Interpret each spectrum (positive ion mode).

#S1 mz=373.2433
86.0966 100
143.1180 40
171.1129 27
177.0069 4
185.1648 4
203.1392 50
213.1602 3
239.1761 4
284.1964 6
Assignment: C17H33N4O5+; most likely C17H32N4O5 as [M+H]+. No structure assigned. RT 1.5 min.
Structure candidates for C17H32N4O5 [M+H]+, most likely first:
CCC(C)C(NC(=O)CN)C(=O)NC(CC(C)C)C(=O)NC(C)C(=O)O (0.07)
CCC(C)C(NC(=O)C(C)NC(=O)C(NC(=O)CN)C(C)CC)C(=O)O (in silico) (0.05)
not listed (0.88)
Annotated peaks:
86.0966 C5H12N+
143.1180 C7H15N2O+
171.1129 C8H15N2O2+
185.1648 C10H21N2O+
203.1392 C9H19N2O3+
239.1761 C13H23N2O2+
284.1964 C14H26N3O3+

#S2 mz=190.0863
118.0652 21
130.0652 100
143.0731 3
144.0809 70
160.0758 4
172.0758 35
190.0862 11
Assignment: Level 3: related to the [M+H]+ ion of Indolelactic acid, O=C(O)C(O)Cc1c[nH]c2ccccc12, with -O (-15.9949 Da). 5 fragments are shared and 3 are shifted. That gives C11H11NO2 ([M+H]+). Treat the relationship as a lead only. RT 1.6 min.
Annotated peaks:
118.0652 C8H8N+
130.0652 C9H8N+
144.0809 C10H10N+
160.0758 C10H10NO+
172.0758 C11H10NO+
190.0862 precursor

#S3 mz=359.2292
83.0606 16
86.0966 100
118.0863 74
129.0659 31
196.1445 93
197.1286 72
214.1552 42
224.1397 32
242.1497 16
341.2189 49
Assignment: C16H31N4O5+; most likely C16H30N4O5 as [M+H]+. No structure assigned. RT 1.6 min.
Annotated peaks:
83.0606 C4H7N2+
86.0966 C5H12N+
118.0863 C5H12NO2+
129.0659 C5H9N2O2+
196.1445 C10H18N3O+
197.1286 C10H17N2O2+
214.1552 C10H20N3O2+
224.1397 C11H18N3O2+
242.1497 C11H20N3O3+
341.2189 C16H29N4O4+

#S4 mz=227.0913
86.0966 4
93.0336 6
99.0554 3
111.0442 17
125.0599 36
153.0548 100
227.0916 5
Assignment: C11H15O5+; most likely C11H14O5 as [M+H]+. No structure assigned. RT 1.6 min.
Structure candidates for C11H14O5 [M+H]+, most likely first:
2-(4-hydroxy-3-methoxyphenyl)-1,3-dioxan-5-ol, COc1cc(C2OCC(O)CO2)ccc1O (0.13)
not listed (0.87)
Annotated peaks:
93.0336 C6H5O+
111.0442 C6H7O2+
125.0599 C7H9O2+
153.0548 C8H9O3+
227.0916 precursor

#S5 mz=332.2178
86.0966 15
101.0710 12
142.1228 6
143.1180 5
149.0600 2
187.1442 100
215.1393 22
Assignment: C15H30N3O5+; most likely C15H29N3O5 as [M+H]+. No structure assigned. Likely class: Carboxylic acids and derivatives. RT 1.6 min.
Structure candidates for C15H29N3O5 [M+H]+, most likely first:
Thr-Leu-Val, CC(C)CC(NC(=O)C(N)C(C)O)C(=O)NC(C(=O)O)C(C)C (0.16)
Thr-Ile-Val, CCC(C)C(NC(=O)C(N)C(C)O)C(=O)NC(C(=O)O)C(C)C (0.11)
not listed (0.73)
Annotated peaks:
86.0966 C5H12N+
101.0710 C4H9N2O+
142.1228 C8H16NO+
143.1180 C7H15N2O+
187.1442 C9H19N2O2+
215.1393 C10H19N2O3+

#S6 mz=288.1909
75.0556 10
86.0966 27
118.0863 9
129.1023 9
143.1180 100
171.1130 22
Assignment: C13H26N3O4+; most likely C13H25N3O4 as [M+H]+. No structure assigned. RT 1.7 min.
Structure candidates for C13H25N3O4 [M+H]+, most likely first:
Gly-Ile-Val, CCC(C)C(NC(=O)CN)C(=O)NC(C(=O)O)C(C)C (0.23)
Gly-Leu-Val, CC(C)CC(NC(=O)CN)C(=O)NC(C(=O)O)C(C)C (0.07)
not listed (0.70)
Annotated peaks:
75.0556 C2H7N2O+
86.0966 C5H12N+
118.0863 C5H12NO2+
129.1023 C6H13N2O+
143.1180 C7H15N2O+
171.1130 C8H15N2O2+

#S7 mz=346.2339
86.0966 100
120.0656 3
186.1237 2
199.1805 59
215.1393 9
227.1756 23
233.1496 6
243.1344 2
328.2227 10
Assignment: C16H32N3O5+; most likely C16H31N3O5 as [M+H]+. No structure assigned. Likely class: Polypeptides. RT 1.7 min.
Annotated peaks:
86.0966 C5H12N+
199.1805 C11H23N2O+
215.1393 C10H19N2O3+
227.1756 C12H23N2O2+
233.1496 C10H21N2O4+
328.2227 C16H30N3O4+

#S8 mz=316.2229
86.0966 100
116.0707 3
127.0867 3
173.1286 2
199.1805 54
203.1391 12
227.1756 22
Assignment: C15H30N3O4+; most likely C15H29N3O4 as [M+H]+. No structure assigned. Likely class: Polypeptides. RT 1.7 min.
Structure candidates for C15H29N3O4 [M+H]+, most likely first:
Ile-Ile-Ala, CCC(C)C(N)C(=O)NC(C(=O)NC(C)C(=O)O)C(C)CC (0.09)
Leu-Leu-Ala, CC(C)CC(N)C(=O)NC(CC(C)C)C(=O)NC(C)C(=O)O (0.06)
Ile-Leu-Ala, CCC(C)C(N)C(=O)NC(CC(C)C)C(=O)NC(C)C(=O)O (0.06)
Leu-Ile-Ala, CCC(C)C(NC(=O)C(N)CC(C)C)C(=O)NC(C)C(=O)O (0.05)
not listed (0.74)
Annotated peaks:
86.0966 C5H12N+
199.1805 C11H23N2O+
203.1391 C9H19N2O3+
227.1756 C12H23N2O2+

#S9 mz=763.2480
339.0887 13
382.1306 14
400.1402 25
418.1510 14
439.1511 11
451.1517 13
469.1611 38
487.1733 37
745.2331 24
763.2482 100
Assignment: Not annotated. RT 1.8 min.

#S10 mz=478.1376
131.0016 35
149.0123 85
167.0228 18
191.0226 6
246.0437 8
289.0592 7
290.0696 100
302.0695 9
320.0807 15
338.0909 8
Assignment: No annotation. RT 1.8 min.

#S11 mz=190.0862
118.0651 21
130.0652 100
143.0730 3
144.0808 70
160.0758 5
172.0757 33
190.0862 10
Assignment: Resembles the [M+H]+ spectrum of Indolelactic acid (O=C(O)C(O)Cc1c[nH]c2ccccc12, m/z 206.0812); the precursor differs by -O. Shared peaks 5, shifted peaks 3. Likely C11H11NO2, observed as [M+H]+. The formula is firmer than the structure. RT 1.8 min.
Annotated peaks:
118.0651 C8H8N+
130.0652 C9H8N+
144.0808 C10H10N+
160.0758 C10H10NO+
172.0757 C11H10NO+
190.0862 precursor

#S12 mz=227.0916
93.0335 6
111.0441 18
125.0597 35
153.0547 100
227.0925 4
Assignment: C11H15O5+; most likely C11H14O5 as [M+H]+. No structure assigned. RT 1.8 min.
Structure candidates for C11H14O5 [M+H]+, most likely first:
2-(4-hydroxy-3-methoxyphenyl)-1,3-dioxan-5-ol, COc1cc(C2OCC(O)CO2)ccc1O (0.13)
not listed (0.87)
Annotated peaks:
93.0335 C6H5O+
111.0441 C6H7O2+
125.0597 C7H9O2+
153.0547 C8H9O3+
227.0925 precursor

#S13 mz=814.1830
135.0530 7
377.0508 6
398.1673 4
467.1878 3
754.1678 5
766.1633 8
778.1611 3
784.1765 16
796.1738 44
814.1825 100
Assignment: No confident match or formula. RT 1.9 min.

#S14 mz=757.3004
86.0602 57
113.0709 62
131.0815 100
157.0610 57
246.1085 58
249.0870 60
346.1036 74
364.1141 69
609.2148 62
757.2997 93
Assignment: C30H45N8O15+; most likely C30H44N8O15 as [M+H]+. No structure assigned. Likely class: Carboxylic acids and derivatives. RT 1.9 min.
Annotated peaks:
86.0602 C4H8NO+
113.0709 C5H9N2O+
131.0815 C5H11N2O2+
157.0610 C6H9N2O3+
246.1085 C9H16N3O5+
249.0870 C12H13N2O4+
757.2997 precursor

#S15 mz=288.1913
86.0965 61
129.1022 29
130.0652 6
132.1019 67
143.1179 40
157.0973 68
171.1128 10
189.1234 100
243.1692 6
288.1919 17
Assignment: C13H26N3O4+; most likely C13H25N3O4 as [M+H]+. No structure assigned. Likely class: Polypeptides. RT 1.9 min.
Structure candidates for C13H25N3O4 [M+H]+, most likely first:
Val-Gly-Ile, CCC(C)C(NC(=O)CNC(=O)C(N)C(C)C)C(=O)O (0.16)
Val-Gly-Leu, CC(C)CC(NC(=O)CNC(=O)C(N)C(C)C)C(=O)O (0.04)
not listed (0.80)
Annotated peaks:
86.0965 C5H12N+
129.1022 C6H13N2O+
130.0652 C9H8N+
132.1019 C6H14NO2+
143.1179 C7H15N2O+
157.0973 C7H13N2O2+
171.1128 C8H15N2O2+
189.1234 C8H17N2O3+
288.1919 precursor

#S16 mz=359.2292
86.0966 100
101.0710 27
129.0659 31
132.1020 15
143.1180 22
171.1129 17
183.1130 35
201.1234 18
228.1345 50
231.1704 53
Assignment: C16H31N4O5+; most likely C16H30N4O5 as [M+H]+. No structure assigned. RT 1.9 min.
Annotated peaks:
86.0966 C5H12N+
101.0710 C4H9N2O+
129.0659 C5H9N2O2+
132.1020 C6H14NO2+
143.1180 C7H15N2O+
171.1129 C8H15N2O2+
183.1130 C9H15N2O2+
201.1234 C9H17N2O3+
228.1345 C10H18N3O3+
231.1704 C11H23N2O3+

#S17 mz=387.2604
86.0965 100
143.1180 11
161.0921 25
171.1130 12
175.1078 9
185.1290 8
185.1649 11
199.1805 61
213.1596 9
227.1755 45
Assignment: C18H35N4O5+; most likely C18H34N4O5 as [M+H]+. No structure assigned. Likely class: Polypeptides. RT 1.9 min.
Annotated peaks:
86.0965 C5H12N+
143.1180 C7H15N2O+
161.0921 C6H13N2O3+
171.1130 C8H15N2O2+
175.1078 C7H15N2O3+
185.1290 C9H17N2O2+
185.1649 C10H21N2O+
199.1805 C11H23N2O+
213.1596 C11H21N2O2+
227.1755 C12H23N2O2+

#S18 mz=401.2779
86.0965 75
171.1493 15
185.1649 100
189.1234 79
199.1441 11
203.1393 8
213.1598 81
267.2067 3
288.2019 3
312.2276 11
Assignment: C19H37N4O5+; most likely C19H36N4O5 as [M+H]+. No structure assigned. Likely class: Polypeptides. RT 1.9 min.
Annotated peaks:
86.0965 C5H12N+
171.1493 C9H19N2O+
185.1649 C10H21N2O+
189.1234 C8H17N2O3+
199.1441 C10H19N2O2+
203.1393 C9H19N2O3+
213.1598 C11H21N2O2+
312.2276 C16H30N3O3+

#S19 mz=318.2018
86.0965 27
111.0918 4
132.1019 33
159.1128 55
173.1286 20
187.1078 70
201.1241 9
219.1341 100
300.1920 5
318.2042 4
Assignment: C14H28N3O5+; most likely C14H27N3O5 as [M+H]+. No structure assigned. Likely class: Polypeptides. RT 2.0 min.
Annotated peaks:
86.0965 C5H12N+
132.1019 C6H14NO2+
159.1128 C7H15N2O2+
173.1286 C8H17N2O2+
187.1078 C8H15N2O3+
201.1241 C9H17N2O3+
219.1341 C9H19N2O4+
300.1920 C14H26N3O4+
318.2042 precursor

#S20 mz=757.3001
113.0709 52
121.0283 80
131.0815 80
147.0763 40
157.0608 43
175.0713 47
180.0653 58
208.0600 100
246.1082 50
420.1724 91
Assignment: C30H45N8O15+; most likely C30H44N8O15 as [M+H]+. No structure assigned. Likely class: Carboxylic acids and derivatives. RT 2.0 min.
Annotated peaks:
113.0709 C5H9N2O+
121.0283 C7H5O2+
131.0815 C5H11N2O2+
147.0763 C5H11N2O3+
157.0608 C6H9N2O3+
175.0713 C6H11N2O4+
180.0653 C9H10NO3+
208.0600 C10H10NO4+
246.1082 C9H16N3O5+

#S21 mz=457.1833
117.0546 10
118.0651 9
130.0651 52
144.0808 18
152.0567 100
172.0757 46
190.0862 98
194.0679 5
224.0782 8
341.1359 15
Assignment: C21H25N6O6+; most likely C21H24N6O6 as [M+H]+. No structure assigned. RT 2.0 min.
Annotated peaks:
117.0546 C5H9O3+
118.0651 C8H8N+
130.0651 C9H8N+
144.0808 C10H10N+
152.0567 C5H6N5O+
172.0757 C11H10NO+
190.0862 C11H12NO2+
194.0679 C7H8N5O2+
224.0782 C8H10N5O3+
341.1359 C16H17N6O3+

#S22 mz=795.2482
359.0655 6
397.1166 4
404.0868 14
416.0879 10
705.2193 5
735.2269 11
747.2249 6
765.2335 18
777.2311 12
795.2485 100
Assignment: Unknown. RT 2.0 min.

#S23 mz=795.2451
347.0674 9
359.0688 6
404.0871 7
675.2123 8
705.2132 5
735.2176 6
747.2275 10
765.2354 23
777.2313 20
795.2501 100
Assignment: No annotation. RT 2.0 min.

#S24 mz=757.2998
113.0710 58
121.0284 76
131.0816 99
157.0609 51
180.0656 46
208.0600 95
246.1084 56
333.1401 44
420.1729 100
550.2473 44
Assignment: C30H45N8O15+; most likely C30H44N8O15 as [M+H]+. No structure assigned. Likely class: Carboxylic acids and derivatives. RT 2.1 min.
Annotated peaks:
113.0710 C5H9N2O+
121.0284 C7H5O2+
131.0816 C5H11N2O2+
157.0609 C6H9N2O3+
180.0656 C9H10NO3+
208.0600 C10H10NO4+
246.1084 C9H16N3O5+

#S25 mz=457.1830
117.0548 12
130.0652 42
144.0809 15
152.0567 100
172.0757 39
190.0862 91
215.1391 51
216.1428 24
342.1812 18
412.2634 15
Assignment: C21H25N6O6+; most likely C21H24N6O6 as [M+H]+. No structure assigned. RT 2.1 min.
Annotated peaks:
117.0548 C5H9O3+
130.0652 C9H8N+
144.0809 C10H10N+
152.0567 C5H6N5O+
172.0757 C11H10NO+
190.0862 C11H12NO2+
215.1391 C10H19N2O3+
342.1812 C19H24N3O3+

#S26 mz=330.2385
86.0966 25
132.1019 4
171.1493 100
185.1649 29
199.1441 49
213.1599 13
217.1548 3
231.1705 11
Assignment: C16H32N3O4+; most likely C16H31N3O4 as [M+H]+. No structure assigned. RT 2.1 min.
Structure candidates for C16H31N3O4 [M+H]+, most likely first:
Val-Val-Ile, CCC(C)C(NC(=O)C(NC(=O)C(N)C(C)C)C(C)C)C(=O)O (0.23)
Val-Val-Leu, CC(C)CC(NC(=O)C(NC(=O)C(N)C(C)C)C(C)C)C(=O)O (0.16)
not listed (0.61)
Annotated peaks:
86.0966 C5H12N+
132.1019 C6H14NO2+
171.1493 C9H19N2O+
185.1649 C10H21N2O+
199.1441 C10H19N2O2+
213.1599 C11H21N2O2+
231.1705 C11H23N2O3+

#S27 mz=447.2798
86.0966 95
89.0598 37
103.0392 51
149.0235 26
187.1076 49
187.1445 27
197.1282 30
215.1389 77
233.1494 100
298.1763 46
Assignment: C20H39N4O7+; most likely C20H38N4O7 as [M+H]+. No structure assigned. RT 2.1 min.
Annotated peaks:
86.0966 C5H12N+
89.0598 C4H9O2+
103.0392 C4H7O3+
149.0235 C8H5O3+
187.1076 C8H15N2O3+
187.1445 C9H19N2O2+
197.1282 C10H17N2O2+
215.1389 C10H19N2O3+
233.1494 C10H21N2O4+
298.1763 C14H24N3O4+

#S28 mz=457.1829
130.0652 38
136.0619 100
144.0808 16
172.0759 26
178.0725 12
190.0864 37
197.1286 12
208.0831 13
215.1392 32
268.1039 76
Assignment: C21H25N6O6+; most likely C21H24N6O6 as [M+H]+. No structure assigned. Likely class: Purine nucleosides. RT 2.2 min.
Structure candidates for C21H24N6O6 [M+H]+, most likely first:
OCC(O)C(Nc1ncnc2c1ncn2C1OC(CO)C(O)C1O)c1c[nH]c2ccccc12 (in silico) (0.13)
not listed (0.87)
Annotated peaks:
130.0652 C9H8N+
136.0619 C5H6N5+
144.0808 C10H10N+
172.0759 C11H10NO+
178.0725 C7H8N5O+
190.0864 C11H12NO2+
197.1286 C10H17N2O2+
208.0831 C8H10N5O2+
215.1392 C10H19N2O3+
268.1039 C10H14N5O4+

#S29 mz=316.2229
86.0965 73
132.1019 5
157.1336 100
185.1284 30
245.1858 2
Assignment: C15H30N3O4+; most likely C15H29N3O4 as [M+H]+. No structure assigned. RT 2.2 min.
Structure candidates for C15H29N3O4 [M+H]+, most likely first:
Ala-Ile-Ile, CCC(C)C(NC(=O)C(NC(=O)C(C)N)C(C)CC)C(=O)O (0.08)
Ala-Ile-Leu, CCC(C)C(NC(=O)C(C)N)C(=O)NC(CC(C)C)C(=O)O (0.06)
Ala-Leu-Ile, CCC(C)C(NC(=O)C(CC(C)C)NC(=O)C(C)N)C(=O)O (0.05)
Ala-Leu-Leu, CC(C)CC(NC(=O)C(CC(C)C)NC(=O)C(C)N)C(=O)O (0.03)
not listed (0.78)
Annotated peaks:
86.0965 C5H12N+
132.1019 C6H14NO2+
157.1336 C8H17N2O+
185.1284 C9H17N2O2+

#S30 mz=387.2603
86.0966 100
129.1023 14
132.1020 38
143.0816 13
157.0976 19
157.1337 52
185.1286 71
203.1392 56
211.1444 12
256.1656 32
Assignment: C18H35N4O5+; most likely C18H34N4O5 as [M+H]+. No structure assigned. Likely class: Polypeptides. RT 2.2 min.
Structure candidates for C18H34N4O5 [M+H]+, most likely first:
CCC(C)C(N)C(=O)NC(C)C(=O)NC(C)C(=O)NC(C(=O)O)C(C)CC (0.05)
CC(C)CC(N)C(=O)NC(C)C(=O)NC(C)C(=O)NC(CC(C)C)C(=O)O (in silico) (0.04)
CC(C)CC(NC(=O)C(C)NC(=O)C(CC(C)C)NC(=O)C(C)N)C(=O)O (0.04)
not listed (0.87)
Annotated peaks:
86.0966 C5H12N+
129.1023 C6H13N2O+
132.1020 C6H14NO2+
143.0816 C6H11N2O2+
157.0976 C7H13N2O2+
157.1337 C8H17N2O+
185.1286 C9H17N2O2+
203.1392 C9H19N2O3+
211.1444 C11H19N2O2+
256.1656 C12H22N3O3+

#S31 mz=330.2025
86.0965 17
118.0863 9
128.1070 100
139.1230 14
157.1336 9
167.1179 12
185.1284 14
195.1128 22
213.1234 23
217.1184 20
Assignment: C15H28N3O5+; most likely C15H27N3O5 as [M+H]+. No structure assigned. Likely class: Carboxylic acids and derivatives. RT 2.2 min.
Annotated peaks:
86.0965 C5H12N+
118.0863 C5H12NO2+
128.1070 C7H14NO+
139.1230 C8H15N2+
157.1336 C8H17N2O+
167.1179 C9H15N2O+
185.1284 C9H17N2O2+
195.1128 C10H15N2O2+
213.1234 C10H17N2O3+
217.1184 C9H17N2O4+

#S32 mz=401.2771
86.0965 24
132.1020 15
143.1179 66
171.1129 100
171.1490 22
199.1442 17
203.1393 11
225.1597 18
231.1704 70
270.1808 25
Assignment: C19H37N4O5+; most likely C19H36N4O5 as [M+H]+. No structure assigned. RT 2.2 min.
Annotated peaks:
86.0965 C5H12N+
132.1020 C6H14NO2+
143.1179 C7H15N2O+
171.1129 C8H15N2O2+
171.1490 C9H19N2O+
199.1442 C10H19N2O2+
203.1393 C9H19N2O3+
225.1597 C12H21N2O2+
231.1704 C11H23N2O3+
270.1808 C13H24N3O3+

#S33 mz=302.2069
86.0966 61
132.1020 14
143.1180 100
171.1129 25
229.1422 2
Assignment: C14H28N3O4+; most likely C14H27N3O4 as [M+H]+. No structure assigned. RT 2.3 min.
Structure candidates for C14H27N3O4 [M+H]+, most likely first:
Gly-Ile-Ile, CCC(C)C(NC(=O)C(NC(=O)CN)C(C)CC)C(=O)O (0.17)
Gly-Leu-Ile, CCC(C)C(NC(=O)C(CC(C)C)NC(=O)CN)C(=O)O (0.05)
Gly-Ile-Leu, CCC(C)C(NC(=O)CN)C(=O)NC(CC(C)C)C(=O)O (0.04)
not listed (0.74)
Annotated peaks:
86.0966 C5H12N+
132.1020 C6H14NO2+
143.1180 C7H15N2O+
171.1129 C8H15N2O2+

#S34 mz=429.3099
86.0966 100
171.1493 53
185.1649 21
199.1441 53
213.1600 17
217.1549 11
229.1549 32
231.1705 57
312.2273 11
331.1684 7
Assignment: C21H41N4O5+; most likely C21H40N4O5 as [M+H]+. No structure assigned. RT 2.3 min.
Structure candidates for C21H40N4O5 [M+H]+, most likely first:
CC(C)CC(NC(=O)C(NC(=O)C(N)C(C)C)C(C)C)C(=O)NC(C(=O)O)C(C)C (in silico) (0.09)
CCC(C)C(NC(=O)C(NC(=O)C(N)C(C)C)C(C)C)C(=O)NC(C(=O)O)C(C)C (in silico) (0.03)
not listed (0.88)
Annotated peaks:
86.0966 C5H12N+
171.1493 C9H19N2O+
185.1649 C10H21N2O+
199.1441 C10H19N2O2+
213.1600 C11H21N2O2+
217.1549 C10H21N2O3+
229.1549 C11H21N2O3+
231.1705 C11H23N2O3+
312.2273 C16H30N3O3+

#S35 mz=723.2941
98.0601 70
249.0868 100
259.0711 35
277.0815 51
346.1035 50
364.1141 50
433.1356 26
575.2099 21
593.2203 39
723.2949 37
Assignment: Best formula C29H46N4O17 as [M+H]+; not identified further. RT 2.4 min.
Annotated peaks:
98.0601 C5H8NO+
249.0868 C12H13N2O4+
259.0711 C13H11N2O4+
277.0815 C13H13N2O5+
346.1035 C16H16N3O6+
433.1356 C18H25O12+
575.2099 C24H35N2O14+
593.2203 C24H37N2O15+
723.2949 precursor

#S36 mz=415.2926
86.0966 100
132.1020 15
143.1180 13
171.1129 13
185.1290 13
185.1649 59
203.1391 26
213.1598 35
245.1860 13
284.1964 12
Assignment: C20H39N4O5+; most likely C20H38N4O5 as [M+H]+. No structure assigned. RT 2.5 min.
Annotated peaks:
86.0966 C5H12N+
132.1020 C6H14NO2+
143.1180 C7H15N2O+
171.1129 C8H15N2O2+
185.1290 C9H17N2O2+
185.1649 C10H21N2O+
203.1391 C9H19N2O3+
213.1598 C11H21N2O2+
245.1860 C12H25N2O3+
284.1964 C14H26N3O3+

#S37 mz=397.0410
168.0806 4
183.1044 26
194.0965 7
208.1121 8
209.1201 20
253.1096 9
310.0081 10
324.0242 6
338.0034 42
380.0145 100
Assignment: No confident match or formula. RT 2.5 min.

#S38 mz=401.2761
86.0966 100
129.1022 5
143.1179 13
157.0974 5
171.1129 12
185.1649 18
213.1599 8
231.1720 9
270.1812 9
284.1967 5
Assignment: C19H37N4O5+; most likely C19H36N4O5 as [M+H]+. No structure assigned. Likely class: Polypeptides. RT 2.5 min.
Annotated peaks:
86.0966 C5H12N+
129.1022 C6H13N2O+
143.1179 C7H15N2O+
157.0974 C7H13N2O2+
171.1129 C8H15N2O2+
185.1649 C10H21N2O+
213.1599 C11H21N2O2+
270.1812 C13H24N3O3+
284.1967 C14H26N3O3+

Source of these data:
Species: Amycolatopsis
MS platform: Q-Exactive
Preparation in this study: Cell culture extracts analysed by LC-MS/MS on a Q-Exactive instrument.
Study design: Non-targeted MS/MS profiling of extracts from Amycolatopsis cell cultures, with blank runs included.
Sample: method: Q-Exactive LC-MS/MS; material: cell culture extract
Title: Amycolatopsis Extracts
Keywords: Amycolatopsis, LC-MS/MS, extracts
